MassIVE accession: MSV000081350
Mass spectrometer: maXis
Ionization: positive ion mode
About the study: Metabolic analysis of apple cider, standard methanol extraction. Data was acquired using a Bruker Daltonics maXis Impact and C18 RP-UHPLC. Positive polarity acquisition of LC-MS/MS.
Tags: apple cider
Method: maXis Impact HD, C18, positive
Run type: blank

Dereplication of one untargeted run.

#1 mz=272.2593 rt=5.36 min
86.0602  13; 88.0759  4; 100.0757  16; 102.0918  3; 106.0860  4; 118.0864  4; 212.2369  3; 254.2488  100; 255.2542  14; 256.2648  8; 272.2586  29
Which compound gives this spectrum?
Likely formula C16H33NO2 ([M+H]+, ion C16H34NO2+).
Peak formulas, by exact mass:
  272.2586 = C16H34NO2+ precursor
  254.2488 = C16H32NO+ (H2O lost)
  118.0864 = C5H12NO2+
  106.0860 = C4H12NO2+
  100.0757 = C5H10NO+
  86.0602 = C4H8NO+
Possible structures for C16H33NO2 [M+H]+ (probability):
  CCCCCCCCCCCCN1CCOC(O)C1 (in silico) (0.11)
  other (0.89)

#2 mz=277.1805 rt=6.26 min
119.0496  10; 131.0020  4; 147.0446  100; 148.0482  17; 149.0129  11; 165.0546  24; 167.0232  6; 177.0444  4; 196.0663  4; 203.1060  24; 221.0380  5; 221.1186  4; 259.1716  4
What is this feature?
Likely formula C17H24O3 ([M+H]+, ion C17H25O3+). Likely class: Cinnamic acids and derivatives.
Peak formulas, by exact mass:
  221.1186 = C13H17O3+ (C4H8 lost)
  203.1060 = C13H15O2+ (C4H10O lost)
  165.0546 = C9H9O3+
  147.0446 = C9H7O2+
  119.0496 = C8H7O+
Possible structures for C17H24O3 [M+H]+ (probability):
  3,5-Di-tert-butyl-4-hydroxycinnamic acid, (E)-, CC(C)(C)c1cc(C=CC(=O)O)cc(C(C)(C)C)c1O (0.48)
  butyl 3-(4-butoxyphenyl)prop-2-enoate, CCCCOC(=O)C=Cc1ccc(OCCCC)cc1 (0.06)
  other (0.46)

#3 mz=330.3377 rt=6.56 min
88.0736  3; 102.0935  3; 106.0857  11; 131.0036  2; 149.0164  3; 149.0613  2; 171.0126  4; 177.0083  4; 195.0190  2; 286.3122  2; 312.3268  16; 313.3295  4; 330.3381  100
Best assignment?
Composition C20H44NO2+; not identified further.
Peak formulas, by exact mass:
  330.3381 = C20H44NO2+ precursor
  312.3268 = C20H42NO+ (H2O lost)
  286.3122 = C18H40NO+ (C2H4O lost)

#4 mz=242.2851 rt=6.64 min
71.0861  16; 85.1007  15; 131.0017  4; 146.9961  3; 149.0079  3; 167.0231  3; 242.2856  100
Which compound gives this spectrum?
Composition C16H36N+; not identified further. Likely class: Organonitrogen compounds.
Peak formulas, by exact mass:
  242.2856 = C16H36N+ precursor
  85.1007 = C6H13+
  71.0861 = C5H11+

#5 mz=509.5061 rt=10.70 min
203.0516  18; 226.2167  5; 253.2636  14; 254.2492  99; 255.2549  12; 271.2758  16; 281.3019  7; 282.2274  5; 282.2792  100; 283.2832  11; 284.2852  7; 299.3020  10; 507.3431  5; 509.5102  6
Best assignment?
Likely formula C32H64N2O2 ([M+H]+, ion C32H65N2O2+). Likely class: Fatty Acyls.
Peak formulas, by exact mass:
  282.2792 = C18H36NO+
  271.2758 = C16H35N2O+
  254.2492 = C16H32NO+
  253.2636 = C16H33N2+
  226.2167 = C14H28NO+
Possible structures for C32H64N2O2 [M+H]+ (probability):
  N-[2-(tetradecanoylamino)ethyl]hexadecanamide, CCCCCCCCCCCCCCCC(=O)NCCNC(=O)CCCCCCCCCCCCC (0.50)
  other (0.50)

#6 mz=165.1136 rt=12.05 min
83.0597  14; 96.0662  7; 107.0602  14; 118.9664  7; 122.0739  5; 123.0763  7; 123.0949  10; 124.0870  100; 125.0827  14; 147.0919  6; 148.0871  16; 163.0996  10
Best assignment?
Composition C8H13N4+; not identified further.
Peak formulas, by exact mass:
  148.0871 = C8H10N3+ (NH3 lost)
  125.0827 = C5H9N4+ (C3H4 lost)
  124.0870 = C6H10N3+ (C2H3N lost)
  107.0602 = C6H7N2+ (C2H6N2 lost)
  83.0597 = C4H7N2+ (C4H6N2 lost)
